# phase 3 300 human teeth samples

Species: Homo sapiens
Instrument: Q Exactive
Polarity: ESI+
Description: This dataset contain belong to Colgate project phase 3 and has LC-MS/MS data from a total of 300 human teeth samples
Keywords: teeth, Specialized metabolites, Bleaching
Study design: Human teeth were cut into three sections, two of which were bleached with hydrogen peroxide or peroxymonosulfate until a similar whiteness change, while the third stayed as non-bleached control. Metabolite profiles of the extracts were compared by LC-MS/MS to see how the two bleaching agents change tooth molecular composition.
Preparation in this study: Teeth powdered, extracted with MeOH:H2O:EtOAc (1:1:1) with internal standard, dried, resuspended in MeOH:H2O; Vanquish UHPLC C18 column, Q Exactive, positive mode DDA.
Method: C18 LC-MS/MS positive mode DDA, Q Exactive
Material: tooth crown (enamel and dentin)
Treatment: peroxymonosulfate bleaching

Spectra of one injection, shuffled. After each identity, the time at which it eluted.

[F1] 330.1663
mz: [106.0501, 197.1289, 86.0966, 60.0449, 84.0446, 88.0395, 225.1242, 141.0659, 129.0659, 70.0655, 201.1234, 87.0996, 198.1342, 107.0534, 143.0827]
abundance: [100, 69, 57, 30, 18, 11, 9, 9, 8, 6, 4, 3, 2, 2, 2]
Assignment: The ion is C14H24N3O6+. Estimated probability 1.00. It comes off at 86 s.
Candidates, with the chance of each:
- Glu-Leu-Ser, CC(C)CC(NC(=O)C(N)CCC(=O)O)C(=O)NC(CO)C(=O)O as [M+H-H2O]+: 12%
- CC(C)CC(NC(=O)C1CCC(=O)N1)C(=O)NC(CO)C(=O)O as [M+H]+ (in silico): 7%
- Glu-Ile-Ser, CCC(C)C(NC(=O)C(N)CCC(=O)O)C(=O)NC(CO)C(=O)O as [M+H-H2O]+: 4%
- something else: 77%
Peak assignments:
- 60.0449: C2H6NO+
- 70.0655: C4H8N+
- 84.0446: C4H6NO+
- 86.0966: C5H12N+
- 88.0395: C3H6NO2+
- 106.0501: C3H8NO3+
- 129.0659: C5H9N2O2+
- 141.0659: C6H9N2O2+
- 197.1289: C10H17N2O2+
- 201.1234: C9H17N2O3+
- 225.1242: C11H17N2O3+

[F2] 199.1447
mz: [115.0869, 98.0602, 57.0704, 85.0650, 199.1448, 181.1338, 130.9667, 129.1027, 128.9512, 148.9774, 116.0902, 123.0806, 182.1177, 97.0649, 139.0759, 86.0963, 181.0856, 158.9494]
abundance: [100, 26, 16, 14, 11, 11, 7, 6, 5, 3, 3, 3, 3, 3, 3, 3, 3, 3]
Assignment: The ion is C10H19N2O2+. Estimated probability 0.98. It comes off at 110 s.
Peak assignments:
- 57.0704: C4H9+
- 85.0650: C5H9O+
- 98.0602: C5H8NO+
- 115.0869: C5H11N2O+ (loss of C5H8O)
- 129.1027: C6H13N2O+ (loss of C4H6O)
- 181.1338: C10H17N2O+ (loss of H2O)
- 199.1448: precursor

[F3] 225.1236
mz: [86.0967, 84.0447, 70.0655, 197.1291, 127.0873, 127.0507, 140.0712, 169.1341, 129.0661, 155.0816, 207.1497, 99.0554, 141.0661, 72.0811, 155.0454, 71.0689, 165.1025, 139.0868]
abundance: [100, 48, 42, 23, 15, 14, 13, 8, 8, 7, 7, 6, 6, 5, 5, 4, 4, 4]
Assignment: The ion is C11H17N2O3+. Estimated probability 0.99. It comes off at 87 s.
Peak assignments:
- 70.0655: C4H8N+
- 72.0811: C4H10N+
- 84.0447: C4H6NO+
- 86.0967: C5H12N+
- 99.0554: C4H7N2O+
- 127.0507: C5H7N2O2+ (loss of C6H10O)
- 127.0873: C6H11N2O+ (loss of C5H6O2)
- 129.0661: C5H9N2O2+ (loss of C6H8O)
- 139.0868: C7H11N2O+ (loss of C4H6O2)
- 140.0712: C7H10NO2+ (loss of C4H7NO)
- 141.0661: C6H9N2O2+ (loss of C5H8O)
- 155.0454: C6H7N2O3+ (loss of C5H10)
- 155.0816: C7H11N2O2+ (loss of C4H6O)
- 165.1025: C9H13N2O+ (loss of C2H4O2)
- 169.1341: C9H17N2O+ (loss of C2O2)
- 197.1291: C10H17N2O2+ (loss of CO)

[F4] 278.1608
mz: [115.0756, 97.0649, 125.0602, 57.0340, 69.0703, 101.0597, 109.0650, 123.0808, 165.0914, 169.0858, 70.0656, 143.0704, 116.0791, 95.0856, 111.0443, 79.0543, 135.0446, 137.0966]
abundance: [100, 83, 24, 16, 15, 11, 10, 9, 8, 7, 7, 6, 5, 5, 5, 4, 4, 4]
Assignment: C12H24NO6+; most likely C12H20O6 as [M+NH4]+. No structure assigned. Estimated probability 0.92. It comes off at 120 s.
Peak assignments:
- 57.0340: C3H5O+
- 69.0703: C5H9+
- 79.0543: C6H7+
- 95.0856: C7H11+
- 97.0649: C6H9O+
- 101.0597: C5H9O2+
- 109.0650: C7H9O+
- 111.0443: C6H7O2+
- 115.0756: C6H11O2+
- 125.0602: C7H9O2+
- 135.0446: C8H7O2+
- 143.0704: C7H11O3+
- 165.0914: C10H13O2+
- 169.0858: C9H13O3+

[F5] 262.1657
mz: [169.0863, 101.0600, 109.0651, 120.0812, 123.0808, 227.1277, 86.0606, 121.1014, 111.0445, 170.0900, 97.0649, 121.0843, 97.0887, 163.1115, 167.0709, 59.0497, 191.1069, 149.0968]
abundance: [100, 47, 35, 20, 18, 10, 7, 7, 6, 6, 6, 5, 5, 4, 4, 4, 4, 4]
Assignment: C12H24NO5+; most likely C12H20O5 as [M+NH4]+. No structure assigned. Estimated probability 0.96. It comes off at 132 s.
Peak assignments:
- 97.0649: C6H9O+
- 101.0600: C5H9O2+
- 109.0651: C7H9O+
- 111.0445: C6H7O2+
- 121.1014: C9H13+
- 163.1115: C11H15O+ (loss of CH9NO4)
- 167.0709: C9H11O3+ (loss of C3H13NO2)
- 169.0863: C9H13O3+ (loss of C3H11NO2)
- 227.1277: C12H19O4+ (loss of H2O + NH3)

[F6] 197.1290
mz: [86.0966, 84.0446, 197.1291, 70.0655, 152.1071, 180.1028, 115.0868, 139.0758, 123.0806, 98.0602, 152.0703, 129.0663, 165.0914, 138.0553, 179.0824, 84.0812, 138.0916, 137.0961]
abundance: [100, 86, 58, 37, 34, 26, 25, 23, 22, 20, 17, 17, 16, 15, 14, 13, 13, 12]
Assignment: The ion is C10H17N2O2+. Estimated probability 0.98. It comes off at 115 s.
Peak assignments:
- 70.0655: C4H8N+
- 84.0446: C4H6NO+
- 84.0812: C5H10N+
- 86.0966: C5H12N+
- 98.0602: C5H8NO+ (loss of C5H9NO)
- 115.0868: C5H11N2O+ (loss of C5H6O)
- 129.0663: C5H9N2O2+ (loss of C5H8)
- 137.0961: C9H13O+ (loss of CH4N2O)
- 138.0553: C7H8NO2+ (loss of C3H9N)
- 138.0916: C8H12NO+ (loss of C2H5NO)
- 139.0758: C8H11O2+ (loss of C2H6N2)
- 152.0703: C8H10NO2+ (loss of C2H7N)
- 152.1071: C9H14NO+ (loss of CH3NO)
- 180.1028: C10H14NO2+ (loss of NH3)
- 197.1291: precursor

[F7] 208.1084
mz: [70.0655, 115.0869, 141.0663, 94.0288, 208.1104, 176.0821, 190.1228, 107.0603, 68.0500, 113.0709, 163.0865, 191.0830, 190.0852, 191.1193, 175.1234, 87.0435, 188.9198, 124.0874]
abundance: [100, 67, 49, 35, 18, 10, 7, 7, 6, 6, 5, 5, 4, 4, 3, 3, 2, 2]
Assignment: The ion is C10H14N3O2+. Estimated probability 1.00. It comes off at 94 s.
Peak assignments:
- 68.0500: C4H6N+
- 70.0655: C4H8N+
- 94.0288: C5H4NO+
- 107.0603: C6H7N2+
- 113.0709: C5H9N2O+ (loss of C5H5NO)
- 115.0869: C5H11N2O+ (loss of C5H3NO)
- 141.0663: C6H9N2O2+ (loss of C4H5N)
- 163.0865: C9H11N2O+ (loss of CH3NO)
- 176.0821: C9H10N3O+ (loss of CH4O)
- 208.1104: precursor

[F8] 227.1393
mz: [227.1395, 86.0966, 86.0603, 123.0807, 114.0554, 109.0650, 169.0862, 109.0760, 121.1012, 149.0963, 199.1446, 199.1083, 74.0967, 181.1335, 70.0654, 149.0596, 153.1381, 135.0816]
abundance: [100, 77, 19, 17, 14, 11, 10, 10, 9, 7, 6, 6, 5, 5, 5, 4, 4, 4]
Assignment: C11H19N2O3+; most likely C11H18N2O3 as [M+H]+. No structure assigned. Likely class: Carboxylic acids and derivatives. Estimated probability 0.97. It comes off at 116 s.
Candidates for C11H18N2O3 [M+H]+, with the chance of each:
- CC(C)CC1NC(=O)C2C(O)CCN2C1=O: 26%
- cyclo(L-Leu-L-4-Hyp), CC(C)CC1NC(=O)C2CC(O)CN2C1=O: 15%
- CCC(C)C1NC(=O)C2CC(O)CN2C1=O: 6%
- CCC(C)C1NC(=O)C2C(O)CCN2C1=O: 5%
- CC(C)CC1N=C(O)C2CCC(O)N2C1=O: 5%
- something else: 43%
Peak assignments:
- 70.0654: C4H8N+
- 74.0967: C4H12N+
- 86.0603: C4H8NO+
- 86.0966: C5H12N+
- 109.0650: C7H9O+
- 109.0760: C6H9N2+
- 114.0554: C5H8NO2+
- 121.1012: C9H13+
- 135.0816: C9H11O+ (loss of C2H8N2O2)
- 149.0596: C9H9O2+ (loss of C2H10N2O)
- 149.0963: C10H13O+ (loss of CH6N2O2)
- 153.1381: C9H17N2+ (loss of C2H2O3)
- 169.0862: C9H13O3+ (loss of C2H6N2)
- 181.1335: C10H17N2O+ (loss of CH2O2)
- 199.1083: C9H15N2O3+ (loss of C2H4)
- 199.1446: C10H19N2O2+ (loss of CO)
- 227.1395: precursor

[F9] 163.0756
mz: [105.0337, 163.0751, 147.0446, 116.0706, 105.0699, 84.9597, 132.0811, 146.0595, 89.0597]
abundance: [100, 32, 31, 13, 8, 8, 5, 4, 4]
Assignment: C10H11O2+; most likely C10H10O2 as [M+H]+. No structure assigned. Estimated probability 0.91. It comes off at 90 s.
Candidates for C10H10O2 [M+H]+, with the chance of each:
- 3-methyl-4H-chromen-5-ol, CC1=COc2cccc(O)c2C1: 39%
- Benzoylacetone, CC(=O)CC(=O)c1ccccc1: 23%
- 1-(7-methoxycyclohepta-1,3,4,6-tetraen-1-yl)ethanone, COC1=CC=C=CC=C1C(C)=O: 9%
- Allyl benzoate, C=CCOC(=O)c1ccccc1: 5%
- something else: 24%
Peak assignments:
- 105.0337: C7H5O+ (loss of C3H6O)
- 105.0699: C8H9+ (loss of C2H2O2)
- 147.0446: C9H7O2+ (loss of CH4)
- 163.0751: precursor

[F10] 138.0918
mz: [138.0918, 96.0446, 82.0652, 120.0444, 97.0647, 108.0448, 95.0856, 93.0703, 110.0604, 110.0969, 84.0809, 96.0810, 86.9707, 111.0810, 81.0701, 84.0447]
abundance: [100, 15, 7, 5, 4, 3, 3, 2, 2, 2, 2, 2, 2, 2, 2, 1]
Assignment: The ion is C8H12NO+. Estimated probability 0.97. It comes off at 121 s.
Peak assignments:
- 81.0701: C6H9+ (loss of C2H3NO)
- 82.0652: C5H8N+ (loss of C3H4O)
- 84.0447: C4H6NO+ (loss of C4H6)
- 84.0809: C5H10N+ (loss of C3H2O)
- 93.0703: C7H9+ (loss of CH3NO)
- 95.0856: C7H11+ (loss of HNCO)
- 96.0446: C5H6NO+ (loss of C3H6)
- 96.0810: C6H10N+ (loss of C2H2O)
- 97.0647: C6H9O+ (loss of C2H3N)
- 108.0448: C6H6NO+ (loss of C2H6)
- 110.0604: C6H8NO+ (loss of C2H4)
- 110.0969: C7H12N+ (loss of CO)
- 111.0810: C7H11O+ (loss of HCN)
- 138.0918: precursor

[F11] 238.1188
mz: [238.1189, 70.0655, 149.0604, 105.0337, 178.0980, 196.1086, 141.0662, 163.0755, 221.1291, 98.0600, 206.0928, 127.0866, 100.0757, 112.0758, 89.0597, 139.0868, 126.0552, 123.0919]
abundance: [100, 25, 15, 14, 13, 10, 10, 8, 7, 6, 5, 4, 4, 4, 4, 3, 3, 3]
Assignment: The ion is C11H16N3O3+. Estimated probability 0.97. It comes off at 119 s.
Peak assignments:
- 70.0655: C4H8N+
- 98.0600: C5H8NO+
- 100.0757: C5H10NO+
- 105.0337: C7H5O+
- 112.0758: C6H10NO+
- 126.0552: C6H8NO2+
- 127.0866: C6H11N2O+
- 139.0868: C7H11N2O+ (loss of C4H5NO2)
- 141.0662: C6H9N2O2+ (loss of C5H7NO)
- 149.0604: C9H9O2+ (loss of C2H7N3O)
- 163.0755: C10H11O2+ (loss of CH5N3O)
- 178.0980: C9H12N3O+ (loss of C2H4O2)
- 196.1086: C9H14N3O2+ (loss of C2H2O)
- 206.0928: C10H12N3O2+ (loss of CH4O)
- 238.1189: precursor

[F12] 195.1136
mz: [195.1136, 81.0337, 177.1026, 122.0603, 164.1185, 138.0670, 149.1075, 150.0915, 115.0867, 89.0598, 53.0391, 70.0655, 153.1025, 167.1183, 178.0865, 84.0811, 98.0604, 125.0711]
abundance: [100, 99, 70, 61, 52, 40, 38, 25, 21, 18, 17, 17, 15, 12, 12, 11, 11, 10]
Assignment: C10H15N2O2+; most likely C10H14N2O2 as [M+H]+. No structure assigned. Estimated probability 0.84. It comes off at 118 s.
Peak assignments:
- 53.0391: C4H5+
- 70.0655: C4H8N+
- 81.0337: C5H5O+
- 84.0811: C5H10N+
- 98.0604: C5H8NO+ (loss of C5H7NO)
- 115.0867: C5H11N2O+ (loss of C5H4O)
- 122.0603: C7H8NO+ (loss of C3H7NO)
- 125.0711: C6H9N2O+ (loss of C4H6O)
- 138.0670: C8H10O2+•
- 149.1075: C9H13N2+ (loss of CH2O2)
- 150.0915: C9H12NO+ (loss of CH3NO)
- 153.1025: C8H13N2O+ (loss of C2H2O)
- 167.1183: C9H15N2O+ (loss of CO)
- 177.1026: C10H13N2O+ (loss of H2O)
- 178.0865: C10H12NO2+ (loss of NH3)
- 195.1136: precursor

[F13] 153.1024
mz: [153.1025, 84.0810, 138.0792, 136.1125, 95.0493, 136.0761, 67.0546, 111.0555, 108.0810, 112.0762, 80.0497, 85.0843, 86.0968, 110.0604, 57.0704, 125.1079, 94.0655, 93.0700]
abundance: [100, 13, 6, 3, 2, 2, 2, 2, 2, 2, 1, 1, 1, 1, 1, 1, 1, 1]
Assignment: The ion is C8H13N2O+. Estimated probability 1.00. It comes off at 83 s.
Peak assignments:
- 57.0704: C4H9+ (loss of C4H4N2O)
- 67.0546: C5H7+ (loss of C3H6N2O)
- 80.0497: C5H6N+ (loss of C3H7NO)
- 84.0810: C5H10N+ (loss of C3H3NO)
- 86.0968: C5H12N+ (loss of C3HNO)
- 93.0700: C7H9+ (loss of CH4N2O)
- 94.0655: C6H8N+ (loss of C2H5NO)
- 95.0493: C6H7O+ (loss of C2H6N2)
- 108.0810: C7H10N+ (loss of CH3NO)
- 110.0604: C6H8NO+ (loss of C2H5N)
- 111.0555: C5H7N2O+ (loss of C3H6)
- 112.0762: C6H10NO+ (loss of C2H3N)
- 125.1079: C7H13N2+ (loss of CO)
- 136.0761: C8H10NO+ (loss of NH3)
- 138.0792: C7H10N2O+•
- 153.1025: precursor

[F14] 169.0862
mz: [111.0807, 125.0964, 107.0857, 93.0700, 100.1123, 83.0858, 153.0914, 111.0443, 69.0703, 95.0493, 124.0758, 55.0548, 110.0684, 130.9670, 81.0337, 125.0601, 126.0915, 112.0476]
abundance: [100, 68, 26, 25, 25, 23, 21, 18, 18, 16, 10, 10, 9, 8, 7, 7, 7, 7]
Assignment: The ion is C9H13O3+. Estimated probability 0.99. It comes off at 99 s.
Peak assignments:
- 55.0548: C4H7+
- 69.0703: C5H9+
- 81.0337: C5H5O+ (loss of C4H8O2)
- 83.0858: C6H11+ (loss of C3H2O3)
- 93.0700: C7H9+ (loss of C2H4O3)
- 95.0493: C6H7O+ (loss of C3H6O2)
- 107.0857: C8H11+ (loss of CH2O3)
- 111.0443: C6H7O2+ (loss of C3H6O)
- 111.0807: C7H11O+ (loss of C2H2O2)
- 125.0601: C7H9O2+ (loss of C2H4O)
- 125.0964: C8H13O+ (loss of CO2)

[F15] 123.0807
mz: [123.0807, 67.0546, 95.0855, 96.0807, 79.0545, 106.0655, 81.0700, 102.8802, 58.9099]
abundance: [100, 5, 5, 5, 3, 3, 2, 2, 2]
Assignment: C8H11O+; most likely C8H10O as [M+H]+. No structure assigned. Estimated probability 0.95. It comes off at 100 s.
Peak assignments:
- 67.0546: C5H7+ (loss of C3H4O)
- 79.0545: C6H7+ (loss of C2H4O)
- 81.0700: C6H9+ (loss of C2H2O)
- 95.0855: C7H11+ (loss of CO)

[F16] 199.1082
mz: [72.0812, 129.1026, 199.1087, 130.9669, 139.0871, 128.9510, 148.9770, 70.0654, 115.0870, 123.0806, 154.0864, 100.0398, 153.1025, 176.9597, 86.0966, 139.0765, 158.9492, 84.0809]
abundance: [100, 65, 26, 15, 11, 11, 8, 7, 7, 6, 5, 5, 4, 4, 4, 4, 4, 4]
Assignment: The ion is C9H15N2O3+. Likely class: Carboxylic acids and derivatives. Estimated probability 1.00. It comes off at 83 s.
Peak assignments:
- 70.0654: C4H8N+
- 72.0812: C4H10N+
- 86.0966: C5H12N+
- 100.0398: C4H6NO2+ (loss of C5H9NO)
- 115.0870: C5H11N2O+ (loss of C4H4O2)
- 129.1026: C6H13N2O+ (loss of C3H2O2)
- 139.0871: C7H11N2O+ (loss of C2H4O2)
- 153.1025: C8H13N2O+ (loss of CH2O2)
- 154.0864: C8H12NO2+ (loss of CH3NO)
- 199.1087: precursor

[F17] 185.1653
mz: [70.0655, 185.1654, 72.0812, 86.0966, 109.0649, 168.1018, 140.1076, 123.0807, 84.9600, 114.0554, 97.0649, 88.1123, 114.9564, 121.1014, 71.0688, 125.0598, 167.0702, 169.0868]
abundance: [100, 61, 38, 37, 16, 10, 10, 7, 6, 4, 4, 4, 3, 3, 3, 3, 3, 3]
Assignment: The ion is C10H21N2O+. Estimated probability 0.97. It comes off at 120 s.
Peak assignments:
- 70.0655: C4H8N+
- 72.0812: C4H10N+
- 86.0966: C5H12N+ (loss of C5H9NO)
- 97.0649: C6H9O+ (loss of C4H12N2)
- 140.1076: C8H14NO+ (loss of C2H7N)
- 185.1654: precursor

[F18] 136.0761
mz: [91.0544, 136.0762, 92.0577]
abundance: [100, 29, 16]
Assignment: The ion is C8H10NO+. Estimated probability 1.00. It comes off at 108 s.
Peak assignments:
- 91.0544: C7H7+ (loss of CH3NO)
- 136.0762: precursor

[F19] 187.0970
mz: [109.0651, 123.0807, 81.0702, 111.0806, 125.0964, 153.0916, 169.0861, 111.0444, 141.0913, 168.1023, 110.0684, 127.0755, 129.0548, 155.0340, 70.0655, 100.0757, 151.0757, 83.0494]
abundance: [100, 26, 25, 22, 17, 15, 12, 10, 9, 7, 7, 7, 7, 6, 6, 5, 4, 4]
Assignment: The ion is C9H15O4+. Estimated probability 0.99. It comes off at 117 s.
Peak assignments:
- 81.0702: C6H9+
- 83.0494: C5H7O+
- 109.0651: C7H9O+ (loss of C2H6O3)
- 111.0444: C6H7O2+ (loss of C3H8O2)
- 111.0806: C7H11O+ (loss of C2H4O3)
- 125.0964: C8H13O+ (loss of CH2O3)
- 127.0755: C7H11O2+ (loss of C2H4O2)
- 129.0548: C6H9O3+ (loss of C3H6O)
- 141.0913: C8H13O2+ (loss of CH2O2)
- 151.0757: C9H11O2+ (loss of 2 H2O)
- 169.0861: C9H13O3+ (loss of H2O)

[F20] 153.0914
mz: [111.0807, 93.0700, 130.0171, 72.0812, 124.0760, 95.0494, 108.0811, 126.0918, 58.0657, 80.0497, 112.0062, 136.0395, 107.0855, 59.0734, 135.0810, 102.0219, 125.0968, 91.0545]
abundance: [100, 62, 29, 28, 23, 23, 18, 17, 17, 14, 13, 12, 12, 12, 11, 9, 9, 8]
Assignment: The ion is C9H13O2+. Estimated probability 0.98. It comes off at 122 s.
Peak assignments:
- 91.0545: C7H7+ (loss of C2H6O2)
- 93.0700: C7H9+ (loss of C2H4O2)
- 95.0494: C6H7O+ (loss of C3H6O)
- 107.0855: C8H11+ (loss of CH2O2)
- 111.0807: C7H11O+ (loss of C2H2O)
- 125.0968: C8H13O+ (loss of CO)
- 135.0810: C9H11O+ (loss of H2O)

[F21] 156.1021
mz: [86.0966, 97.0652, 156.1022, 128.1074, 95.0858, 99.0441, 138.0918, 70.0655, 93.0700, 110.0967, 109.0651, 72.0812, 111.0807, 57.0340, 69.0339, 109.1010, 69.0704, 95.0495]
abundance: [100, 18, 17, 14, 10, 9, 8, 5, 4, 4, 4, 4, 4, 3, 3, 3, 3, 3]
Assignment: C8H14NO2+; most likely C8H13NO2 as [M+H]+. No structure assigned. Estimated probability 0.87. It comes off at 91 s.
Peak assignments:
- 70.0655: C4H8N+ (loss of C4H6O2)
- 86.0966: C5H12N+ (loss of C3H2O2)
- 93.0700: C7H9+ (loss of CH5NO2)
- 95.0858: C7H11+ (loss of CH3NO2)
- 97.0652: C6H9O+ (loss of C2H5NO)
- 99.0441: C5H7O2+ (loss of C3H7N)
- 128.1074: C7H14NO+ (loss of CO)
- 138.0918: C8H12NO+ (loss of H2O)
- 156.1022: precursor

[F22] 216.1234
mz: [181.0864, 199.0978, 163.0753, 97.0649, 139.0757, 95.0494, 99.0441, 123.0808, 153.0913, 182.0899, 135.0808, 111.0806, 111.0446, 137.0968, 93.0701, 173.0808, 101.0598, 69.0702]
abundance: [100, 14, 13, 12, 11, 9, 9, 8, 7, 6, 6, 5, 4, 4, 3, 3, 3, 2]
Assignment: C10H18NO4+; most likely C10H14O4 as [M+NH4]+. No structure assigned. Estimated probability 0.96. It comes off at 127 s.
Candidates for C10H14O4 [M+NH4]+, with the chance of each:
- 1-(2-methyl-5-oxooxolan-2-yl)pentane-1,4-dione, CC(=O)CCC(=O)C1(C)CCC(=O)O1: 15%
- 5-methyl-5-[(5-oxooxolan-2-yl)methyl]oxolan-2-one, CC1(CC2CCC(=O)O2)CCC(=O)O1: 3%
- something else: 82%
Peak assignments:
- 95.0494: C6H7O+
- 97.0649: C6H9O+
- 99.0441: C5H7O2+
- 111.0446: C6H7O2+
- 111.0806: C7H11O+
- 135.0808: C9H11O+ (loss of CH7NO3)
- 139.0757: C8H11O2+ (loss of C2H7NO2)
- 153.0913: C9H13O2+ (loss of CH5NO2)
- 163.0753: C10H11O2+ (loss of 2 H2O + NH3)
- 181.0864: C10H13O3+ (loss of H2O + NH3)
- 199.0978: C10H15O4+ (loss of NH3)

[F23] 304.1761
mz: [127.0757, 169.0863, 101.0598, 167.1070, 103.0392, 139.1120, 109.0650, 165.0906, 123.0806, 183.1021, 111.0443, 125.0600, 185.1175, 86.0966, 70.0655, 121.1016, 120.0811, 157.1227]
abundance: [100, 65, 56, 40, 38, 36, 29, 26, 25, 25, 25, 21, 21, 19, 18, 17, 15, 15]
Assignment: C14H26NO6+; most likely C14H22O6 as [M+NH4]+. No structure assigned. Estimated probability 0.93. It comes off at 126 s.
Peak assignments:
- 101.0598: C5H9O2+
- 103.0392: C4H7O3+
- 109.0650: C7H9O+
- 111.0443: C6H7O2+
- 121.1016: C9H13+
- 125.0600: C7H9O2+
- 127.0757: C7H11O2+
- 139.1120: C9H15O+
- 157.1227: C9H17O2+
- 165.0906: C10H13O2+
- 167.1070: C10H15O2+
- 169.0863: C9H13O3+
- 183.1021: C10H15O3+
- 185.1175: C10H17O3+

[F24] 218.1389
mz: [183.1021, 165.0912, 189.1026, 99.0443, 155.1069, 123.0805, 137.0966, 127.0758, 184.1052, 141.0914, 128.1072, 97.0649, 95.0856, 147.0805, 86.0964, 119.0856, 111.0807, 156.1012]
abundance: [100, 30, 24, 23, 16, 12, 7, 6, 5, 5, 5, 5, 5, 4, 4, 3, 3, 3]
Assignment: C10H20NO4+; most likely C10H16O4 as [M+NH4]+. No structure assigned. Estimated probability 0.97. It comes off at 95 s.
Candidates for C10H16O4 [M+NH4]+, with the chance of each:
- 6,9-dioxo-decanoic acid, CC(=O)CCC(=O)CCCCC(=O)O: 17%
- something else: 83%
Peak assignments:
- 95.0856: C7H11+
- 97.0649: C6H9O+
- 99.0443: C5H7O2+
- 127.0758: C7H11O2+ (loss of C3H9NO2)
- 137.0966: C9H13O+ (loss of CH7NO3)
- 141.0914: C8H13O2+ (loss of C2H7NO2)
- 147.0805: C10H11O+ (loss of H9NO3)
- 155.1069: C9H15O2+ (loss of CH5NO2)
- 165.0912: C10H13O2+ (loss of 2 H2O + NH3)
- 183.1021: C10H15O3+ (loss of H2O + NH3)

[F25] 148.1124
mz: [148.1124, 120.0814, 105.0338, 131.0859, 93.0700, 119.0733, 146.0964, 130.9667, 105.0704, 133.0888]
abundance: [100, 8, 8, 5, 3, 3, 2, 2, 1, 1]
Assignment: The ion is C10H14N+. Estimated probability 1.00. It comes off at 118 s.
Peak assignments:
- 93.0700: C7H9+ (loss of C3H5N)
- 105.0704: C8H9+ (loss of C2H5N)
- 119.0733: C8H9N+•
- 120.0814: C8H10N+ (loss of C2H4)
- 131.0859: C10H11+ (loss of NH3)
- 148.1124: precursor

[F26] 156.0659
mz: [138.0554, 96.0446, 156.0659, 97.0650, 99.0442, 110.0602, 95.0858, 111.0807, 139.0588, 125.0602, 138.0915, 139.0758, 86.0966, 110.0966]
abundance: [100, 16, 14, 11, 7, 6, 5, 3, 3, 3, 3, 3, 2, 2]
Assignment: C7H10NO3+; most likely C7H9NO3 as [M+H]+. No structure assigned. Estimated probability 0.97. It comes off at 107 s.
Candidates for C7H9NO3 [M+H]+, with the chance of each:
- 3-(5-oxo-1,2-dihydropyrrol-4-yl)propanoic acid, O=C(O)CCC1=CCNC1=O: 21%
- 3-(5-methyl-1,3-oxazol-4-yl)propanoic acid, Cc1ocnc1CCC(=O)O: 5%
- something else: 74%
Peak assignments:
- 96.0446: C5H6NO+ (loss of C2H4O2)
- 97.0650: C6H9O+ (loss of CHNO2)
- 99.0442: C5H7O2+ (loss of C2H3NO)
- 110.0602: C6H8NO+ (loss of CH2O2)
- 138.0554: C7H8NO2+ (loss of H2O)
- 156.0659: precursor
